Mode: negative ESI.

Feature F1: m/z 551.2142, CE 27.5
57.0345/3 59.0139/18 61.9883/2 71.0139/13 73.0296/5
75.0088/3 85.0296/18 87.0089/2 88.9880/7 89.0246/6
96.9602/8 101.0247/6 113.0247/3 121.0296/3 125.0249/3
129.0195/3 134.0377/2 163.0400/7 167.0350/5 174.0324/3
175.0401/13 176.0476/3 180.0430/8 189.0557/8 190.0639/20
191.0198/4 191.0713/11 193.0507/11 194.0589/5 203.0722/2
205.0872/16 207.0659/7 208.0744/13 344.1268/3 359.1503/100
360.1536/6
Ion formula C27H35O12-; adduct and structure open.
Assigned peaks: m/z 359.1503 C20H23O6-; m/z 208.0744 C11H12O4-•; m/z 207.0659 C11H11O4-; m/z 205.0872 C12H13O3-; m/z 193.0507 C10H9O4-; m/z 191.0713 C11H11O3-; m/z 191.0198 C6H7O7-; m/z 190.0639 C11H10O3-•; m/z 189.0557 C11H9O3-; m/z 175.0401 C10H7O3-; m/z 167.0350 C8H7O4-; m/z 163.0400 C9H7O3-; m/z 101.0247 C4H5O3-; m/z 89.0246 C3H5O3-; m/z 88.9880 C2HO4-; m/z 85.0296 C4H5O2-; m/z 73.0296 C3H5O2-; m/z 71.0139 C3H3O2-; m/z 59.0139 C2H3O2-

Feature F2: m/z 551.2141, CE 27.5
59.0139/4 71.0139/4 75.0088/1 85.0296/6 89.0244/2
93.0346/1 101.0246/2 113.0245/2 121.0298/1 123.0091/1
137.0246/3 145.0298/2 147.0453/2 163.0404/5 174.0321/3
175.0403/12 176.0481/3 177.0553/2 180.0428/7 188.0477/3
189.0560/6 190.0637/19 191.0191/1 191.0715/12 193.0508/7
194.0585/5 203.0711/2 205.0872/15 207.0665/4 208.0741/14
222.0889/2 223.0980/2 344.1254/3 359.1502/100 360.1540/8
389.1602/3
Ion formula C27H35O12-; adduct and structure open.
Assigned peaks: m/z 359.1502 C20H23O6-; m/z 208.0741 C11H12O4-•; m/z 207.0665 C11H11O4-; m/z 205.0872 C12H13O3-; m/z 193.0508 C10H9O4-; m/z 191.0715 C11H11O3-; m/z 190.0637 C11H10O3-•; m/z 189.0560 C11H9O3-; m/z 175.0403 C10H7O3-; m/z 163.0404 C9H7O3-; m/z 85.0296 C4H5O2-

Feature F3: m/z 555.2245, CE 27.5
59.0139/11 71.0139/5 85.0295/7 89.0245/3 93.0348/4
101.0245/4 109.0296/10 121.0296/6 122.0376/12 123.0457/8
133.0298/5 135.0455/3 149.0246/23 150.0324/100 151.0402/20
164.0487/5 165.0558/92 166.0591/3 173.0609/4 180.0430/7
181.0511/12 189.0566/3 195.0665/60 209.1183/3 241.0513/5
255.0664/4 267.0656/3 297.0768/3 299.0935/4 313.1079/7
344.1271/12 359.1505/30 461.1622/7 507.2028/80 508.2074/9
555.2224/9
Ion formula C30H35O10-; adduct and structure open.
Assigned peaks: m/z 555.2224 C30H35O10- (precursor); m/z 507.2028 C29H31O8- (CH4O2 lost); m/z 461.1622 C27H25O7- (C3H10O3 lost); m/z 359.1505 C20H23O6-; m/z 344.1271 C19H20O6-•; m/z 313.1079 C18H17O5-; m/z 299.0935 C17H15O5-; m/z 241.0513 C14H9O4-; m/z 195.0665 C10H11O4-; m/z 181.0511 C9H9O4-; m/z 165.0558 C9H9O3-; m/z 151.0402 C8H7O3-; m/z 150.0324 C8H6O3-•; m/z 149.0246 C8H5O3-; m/z 133.0298 C8H5O2-; m/z 123.0457 C7H7O2-; m/z 122.0376 C7H6O2-•; m/z 121.0296 C7H5O2-; m/z 109.0296 C6H5O2-; m/z 85.0295 C4H5O2-; m/z 71.0139 C3H3O2-; m/z 59.0139 C2H3O2-

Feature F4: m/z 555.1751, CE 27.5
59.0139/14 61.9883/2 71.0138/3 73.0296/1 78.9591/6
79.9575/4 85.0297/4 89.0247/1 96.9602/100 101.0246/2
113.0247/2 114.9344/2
No confident match or formula.

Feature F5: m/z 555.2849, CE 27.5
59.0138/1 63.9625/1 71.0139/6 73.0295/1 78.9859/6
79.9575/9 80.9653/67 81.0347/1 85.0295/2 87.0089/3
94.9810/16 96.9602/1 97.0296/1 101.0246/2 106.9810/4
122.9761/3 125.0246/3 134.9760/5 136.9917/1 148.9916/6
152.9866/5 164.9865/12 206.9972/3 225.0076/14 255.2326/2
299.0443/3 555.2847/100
Ion formula C25H47O11S-; adduct and structure open.
Assigned peaks: m/z 555.2847 C25H47O11S- (precursor); m/z 225.0076 C6H9O7S-; m/z 206.9972 C6H7O6S-; m/z 164.9865 C4H5O5S-; m/z 152.9866 C3H5O5S-; m/z 148.9916 C4H5O4S-; m/z 134.9760 C3H3O4S-; m/z 125.0246 C6H5O3-; m/z 122.9761 C2H3O4S-; m/z 106.9810 C2H3O3S-; m/z 94.9810 CH3O3S-; m/z 80.9653 HO3S-; m/z 78.9859 CH3O2S-; m/z 71.0139 C3H3O2-

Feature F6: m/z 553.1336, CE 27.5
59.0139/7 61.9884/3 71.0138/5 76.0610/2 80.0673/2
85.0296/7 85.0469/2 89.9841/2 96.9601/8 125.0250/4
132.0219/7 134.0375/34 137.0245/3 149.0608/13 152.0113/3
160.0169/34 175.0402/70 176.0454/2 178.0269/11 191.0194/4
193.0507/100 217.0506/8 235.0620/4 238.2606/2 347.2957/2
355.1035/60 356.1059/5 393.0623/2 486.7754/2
Ion C22H30ClO14-, likely [M+Cl]- of C22H30O14; structure open.
Assigned peaks: m/z 355.1035 C16H19O9-; m/z 217.0506 C12H9O4-; m/z 193.0507 C10H9O4-; m/z 178.0269 C9H6O4-•; m/z 175.0402 C10H7O3-; m/z 149.0608 C9H9O2-; m/z 134.0375 C8H6O2-•; m/z 85.0296 C4H5O2-; m/z 71.0138 C3H3O2-; m/z 59.0139 C2H3O2-

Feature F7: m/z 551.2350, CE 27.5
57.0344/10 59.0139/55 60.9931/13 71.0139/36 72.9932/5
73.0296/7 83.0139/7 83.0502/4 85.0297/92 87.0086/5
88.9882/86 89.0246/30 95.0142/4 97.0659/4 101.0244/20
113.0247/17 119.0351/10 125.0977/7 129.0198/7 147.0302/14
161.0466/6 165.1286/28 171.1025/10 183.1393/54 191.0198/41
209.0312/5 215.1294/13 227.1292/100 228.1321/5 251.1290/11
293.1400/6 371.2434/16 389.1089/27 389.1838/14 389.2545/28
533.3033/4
Ion C24H39O14-, likely [M-H]- of C24H40O14; structure open.
Assigned peaks: m/z 389.2545 C20H37O7-; m/z 389.1089 C16H21O11-; m/z 293.1400 C16H21O5-; m/z 251.1290 C14H19O4-; m/z 227.1292 C12H19O4-; m/z 215.1294 C11H19O4-; m/z 209.0312 C6H9O8-; m/z 191.0198 C6H7O7-; m/z 183.1393 C11H19O2-; m/z 171.1025 C9H15O3-; m/z 165.1286 C11H17O-; m/z 161.0466 C6H9O5-; m/z 147.0302 C5H7O5-; m/z 129.0198 C5H5O4-; m/z 125.0977 C8H13O-; m/z 119.0351 C4H7O4-; m/z 113.0247 C5H5O3-; m/z 101.0244 C4H5O3-; m/z 97.0659 C6H9O-; m/z 95.0142 C5H3O2-; m/z 89.0246 C3H5O3-; m/z 88.9882 C2HO4-; m/z 87.0086 C3H3O3-; m/z 85.0297 C4H5O2-; m/z 83.0502 C5H7O-; m/z 83.0139 C4H3O2-; m/z 73.0296 C3H5O2-; m/z 72.9932 C2HO3-; m/z 71.0139 C3H3O2-; m/z 60.9931 CHO3-; m/z 59.0139 C2H3O2-; m/z 57.0344 C3H5O-

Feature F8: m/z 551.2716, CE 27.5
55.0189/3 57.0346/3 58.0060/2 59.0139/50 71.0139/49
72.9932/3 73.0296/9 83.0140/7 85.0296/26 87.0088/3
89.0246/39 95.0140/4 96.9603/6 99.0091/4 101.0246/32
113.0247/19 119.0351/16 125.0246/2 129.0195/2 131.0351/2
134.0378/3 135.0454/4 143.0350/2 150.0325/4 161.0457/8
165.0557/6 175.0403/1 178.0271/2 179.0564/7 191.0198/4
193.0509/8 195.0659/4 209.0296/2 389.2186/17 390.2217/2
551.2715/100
Ion C25H43O13-, likely [M-H]- of C25H44O13; structure open.
Assigned peaks: m/z 551.2715 C25H43O13- (precursor); m/z 389.2186 C19H33O8-; m/z 195.0659 C10H11O4-; m/z 193.0509 C10H9O4-; m/z 191.0198 C6H7O7-; m/z 179.0564 C6H11O6-; m/z 165.0557 C9H9O3-; m/z 161.0457 C6H9O5-; m/z 135.0454 C8H7O2-; m/z 131.0351 C5H7O4-; m/z 129.0195 C5H5O4-; m/z 119.0351 C4H7O4-; m/z 113.0247 C5H5O3-; m/z 101.0246 C4H5O3-; m/z 99.0091 C4H3O3-; m/z 95.0140 C5H3O2-; m/z 89.0246 C3H5O3-; m/z 87.0088 C3H3O3-; m/z 85.0296 C4H5O2-; m/z 83.0140 C4H3O2-; m/z 73.0296 C3H5O2-; m/z 72.9932 C2HO3-; m/z 71.0139 C3H3O2-; m/z 59.0139 C2H3O2-; m/z 57.0346 C3H5O-; m/z 55.0189 C3H3O-

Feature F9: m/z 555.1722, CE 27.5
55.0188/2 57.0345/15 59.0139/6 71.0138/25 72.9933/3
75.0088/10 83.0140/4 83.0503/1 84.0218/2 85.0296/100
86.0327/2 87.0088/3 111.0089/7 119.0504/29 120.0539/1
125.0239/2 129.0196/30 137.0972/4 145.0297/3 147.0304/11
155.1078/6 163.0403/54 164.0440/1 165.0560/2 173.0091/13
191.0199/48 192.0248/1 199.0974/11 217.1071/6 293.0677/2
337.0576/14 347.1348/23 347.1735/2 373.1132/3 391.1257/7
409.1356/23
Ion formula C25H31O14-; adduct and structure open.
Assigned peaks: m/z 409.1356 C16H25O12-; m/z 391.1257 C16H23O11-; m/z 347.1348 C15H23O9-; m/z 337.0576 C15H13O9-; m/z 199.0974 C10H15O4-; m/z 191.0199 C6H7O7-; m/z 173.0091 C6H5O6-; m/z 163.0403 C9H7O3-; m/z 155.1078 C9H15O2-; m/z 147.0304 C5H7O5-; m/z 137.0972 C9H13O-; m/z 129.0196 C5H5O4-; m/z 119.0504 C8H7O-; m/z 111.0089 C5H3O3-; m/z 85.0296 C4H5O2-; m/z 83.0140 C4H3O2-; m/z 75.0088 C2H3O3-; m/z 71.0138 C3H3O2-; m/z 59.0139 C2H3O2-; m/z 57.0345 C3H5O-

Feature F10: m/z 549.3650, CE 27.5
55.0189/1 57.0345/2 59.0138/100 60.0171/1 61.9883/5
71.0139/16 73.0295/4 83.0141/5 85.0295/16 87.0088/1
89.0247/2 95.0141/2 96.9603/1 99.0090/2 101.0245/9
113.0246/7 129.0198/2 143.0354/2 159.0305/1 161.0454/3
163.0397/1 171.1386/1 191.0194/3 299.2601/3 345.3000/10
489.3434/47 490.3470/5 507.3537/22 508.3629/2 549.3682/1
Ion formula C28H53O10-; adduct and structure open.
Assigned peaks: m/z 549.3682 C28H53O10- (precursor); m/z 507.3537 C26H51O9- (C2H2O lost); m/z 489.3434 C26H49O8- (C2H4O2 lost); m/z 113.0246 C5H5O3-; m/z 101.0245 C4H5O3-; m/z 85.0295 C4H5O2-; m/z 83.0141 C4H3O2-; m/z 73.0295 C3H5O2-; m/z 71.0139 C3H3O2-; m/z 59.0138 C2H3O2-

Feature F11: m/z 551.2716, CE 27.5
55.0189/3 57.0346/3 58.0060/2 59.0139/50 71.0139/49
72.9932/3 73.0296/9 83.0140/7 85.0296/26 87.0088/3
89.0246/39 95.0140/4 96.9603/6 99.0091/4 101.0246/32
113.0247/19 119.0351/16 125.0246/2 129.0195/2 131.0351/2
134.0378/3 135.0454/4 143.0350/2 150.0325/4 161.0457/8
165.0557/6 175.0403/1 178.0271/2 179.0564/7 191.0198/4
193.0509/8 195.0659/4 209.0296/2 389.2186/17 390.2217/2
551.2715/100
Ion C25H43O13-, likely [M-H]- of C25H44O13; structure open.
Assigned peaks: m/z 551.2715 C25H43O13- (precursor); m/z 389.2186 C19H33O8-; m/z 195.0659 C10H11O4-; m/z 193.0509 C10H9O4-; m/z 191.0198 C6H7O7-; m/z 179.0564 C6H11O6-; m/z 165.0557 C9H9O3-; m/z 161.0457 C6H9O5-; m/z 135.0454 C8H7O2-; m/z 131.0351 C5H7O4-; m/z 129.0195 C5H5O4-; m/z 119.0351 C4H7O4-; m/z 113.0247 C5H5O3-; m/z 101.0246 C4H5O3-; m/z 99.0091 C4H3O3-; m/z 95.0140 C5H3O2-; m/z 89.0246 C3H5O3-; m/z 87.0088 C3H3O3-; m/z 85.0296 C4H5O2-; m/z 83.0140 C4H3O2-; m/z 73.0296 C3H5O2-; m/z 72.9932 C2HO3-; m/z 71.0139 C3H3O2-; m/z 59.0139 C2H3O2-; m/z 57.0346 C3H5O-; m/z 55.0189 C3H3O-

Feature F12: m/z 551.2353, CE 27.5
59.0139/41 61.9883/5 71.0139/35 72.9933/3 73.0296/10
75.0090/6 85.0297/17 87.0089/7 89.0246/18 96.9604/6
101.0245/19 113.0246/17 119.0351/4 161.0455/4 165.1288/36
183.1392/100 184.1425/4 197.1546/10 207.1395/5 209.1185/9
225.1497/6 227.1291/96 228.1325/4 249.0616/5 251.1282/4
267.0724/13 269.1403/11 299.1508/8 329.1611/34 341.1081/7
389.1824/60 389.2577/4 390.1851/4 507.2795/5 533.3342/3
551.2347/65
Ion formula C24H39O14-; adduct and structure open.
Assigned peaks: m/z 551.2347 C24H39O14- (precursor); m/z 389.1824 C18H29O9-; m/z 329.1611 C16H25O7-; m/z 299.1508 C15H23O6-; m/z 269.1403 C14H21O5-; m/z 267.0724 C9H15O9-; m/z 249.0616 C9H13O8-; m/z 227.1291 C12H19O4-; m/z 225.1497 C13H21O3-; m/z 209.1185 C12H17O3-; m/z 207.1395 C13H19O2-; m/z 197.1546 C12H21O2-; m/z 183.1392 C11H19O2-; m/z 165.1288 C11H17O-; m/z 113.0246 C5H5O3-; m/z 101.0245 C4H5O3-; m/z 89.0246 C3H5O3-; m/z 87.0089 C3H3O3-; m/z 85.0297 C4H5O2-; m/z 75.0090 C2H3O3-; m/z 73.0296 C3H5O2-; m/z 71.0139 C3H3O2-; m/z 59.0139 C2H3O2-

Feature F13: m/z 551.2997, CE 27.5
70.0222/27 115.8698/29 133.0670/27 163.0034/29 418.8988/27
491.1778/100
Unassigned.

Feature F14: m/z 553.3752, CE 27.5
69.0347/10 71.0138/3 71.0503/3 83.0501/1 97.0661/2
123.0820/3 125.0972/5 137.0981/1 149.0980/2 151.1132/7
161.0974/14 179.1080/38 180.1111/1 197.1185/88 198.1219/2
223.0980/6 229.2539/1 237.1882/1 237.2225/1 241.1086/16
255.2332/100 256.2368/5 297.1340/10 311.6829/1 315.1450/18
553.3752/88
Ion formula C31H53O8-; adduct and structure open.
Assigned peaks: m/z 553.3752 C31H53O8- (precursor); m/z 315.1450 C15H23O7-; m/z 297.1340 C15H21O6-; m/z 255.2332 C16H31O2-; m/z 241.1086 C12H17O5-; m/z 223.0980 C12H15O4-; m/z 197.1185 C11H17O3-; m/z 179.1080 C11H15O2-; m/z 161.0974 C11H13O-; m/z 151.1132 C10H15O-; m/z 125.0972 C8H13O-; m/z 69.0347 C4H5O-

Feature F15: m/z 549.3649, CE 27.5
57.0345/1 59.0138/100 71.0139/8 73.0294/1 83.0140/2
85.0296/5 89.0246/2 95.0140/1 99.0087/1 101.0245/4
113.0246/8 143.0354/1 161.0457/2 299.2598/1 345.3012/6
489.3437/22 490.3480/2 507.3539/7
Ion formula C28H53O10-; adduct and structure open.
Assigned peaks: m/z 507.3539 C26H51O9- (C2H2O lost); m/z 489.3437 C26H49O8- (C2H4O2 lost); m/z 345.3012 C20H41O4-; m/z 113.0246 C5H5O3-; m/z 85.0296 C4H5O2-; m/z 71.0139 C3H3O2-; m/z 59.0138 C2H3O2-

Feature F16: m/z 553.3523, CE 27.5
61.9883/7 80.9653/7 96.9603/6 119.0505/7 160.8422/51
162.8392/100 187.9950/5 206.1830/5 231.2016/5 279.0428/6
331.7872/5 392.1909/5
No annotation.

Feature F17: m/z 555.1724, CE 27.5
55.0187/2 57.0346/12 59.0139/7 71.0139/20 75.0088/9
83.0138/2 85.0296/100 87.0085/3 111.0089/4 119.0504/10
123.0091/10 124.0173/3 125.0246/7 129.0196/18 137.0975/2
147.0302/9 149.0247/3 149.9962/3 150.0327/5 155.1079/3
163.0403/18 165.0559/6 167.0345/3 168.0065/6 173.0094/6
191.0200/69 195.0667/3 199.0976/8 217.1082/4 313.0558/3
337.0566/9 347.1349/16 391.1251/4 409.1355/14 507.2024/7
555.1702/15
Ion C25H31O14-, likely [M-H]- of C25H32O14; structure open.
Assigned peaks: m/z 555.1702 C25H31O14- (precursor); m/z 409.1355 C16H25O12-; m/z 391.1251 C16H23O11-; m/z 347.1349 C15H23O9-; m/z 337.0566 C15H13O9-; m/z 217.1082 C10H17O5-; m/z 199.0976 C10H15O4-; m/z 191.0200 C6H7O7-; m/z 173.0094 C6H5O6-; m/z 165.0559 C9H9O3-; m/z 163.0403 C9H7O3-; m/z 147.0302 C5H7O5-; m/z 129.0196 C5H5O4-; m/z 125.0246 C6H5O3-; m/z 119.0504 C8H7O-; m/z 111.0089 C5H3O3-; m/z 85.0296 C4H5O2-; m/z 75.0088 C2H3O3-; m/z 71.0139 C3H3O2-; m/z 59.0139 C2H3O2-; m/z 57.0346 C3H5O-

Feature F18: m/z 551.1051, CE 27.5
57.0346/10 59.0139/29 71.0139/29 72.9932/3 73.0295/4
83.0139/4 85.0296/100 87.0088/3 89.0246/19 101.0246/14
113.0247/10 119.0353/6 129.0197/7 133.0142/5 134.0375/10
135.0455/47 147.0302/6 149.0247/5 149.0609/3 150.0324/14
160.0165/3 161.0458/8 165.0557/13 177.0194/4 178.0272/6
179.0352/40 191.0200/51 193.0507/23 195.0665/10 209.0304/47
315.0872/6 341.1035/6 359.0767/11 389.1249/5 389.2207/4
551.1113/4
Best ion formula, uncertain: C24H23O15-.
Assigned peaks: m/z 551.1113 C24H23O15- (precursor); m/z 389.1249 C20H21O8-; m/z 341.1035 C19H17O6-; m/z 315.0872 C17H15O6-; m/z 209.0304 C6H9O8-; m/z 195.0665 C10H11O4-; m/z 193.0507 C10H9O4-; m/z 191.0200 C6H7O7-; m/z 179.0352 C9H7O4-; m/z 177.0194 C9H5O4-; m/z 165.0557 C9H9O3-; m/z 161.0458 C6H9O5-; m/z 150.0324 C8H6O3-•; m/z 149.0247 C8H5O3-; m/z 147.0302 C5H7O5-; m/z 135.0455 C8H7O2-; m/z 134.0375 C8H6O2-•; m/z 133.0142 C4H5O5-; m/z 129.0197 C5H5O4-; m/z 119.0353 C4H7O4-; m/z 113.0247 C5H5O3-; m/z 101.0246 C4H5O3-; m/z 89.0246 C3H5O3-; m/z 85.0296 C4H5O2-; m/z 73.0295 C3H5O2-; m/z 71.0139 C3H3O2-; m/z 59.0139 C2H3O2-; m/z 57.0346 C3H5O-

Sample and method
Study organism: Rhynchosia volubilis
Acquired on: Q Exactive
Data set: Reference metabolome of Rhynchosia volubilis, several tissues, redundant spectra removed
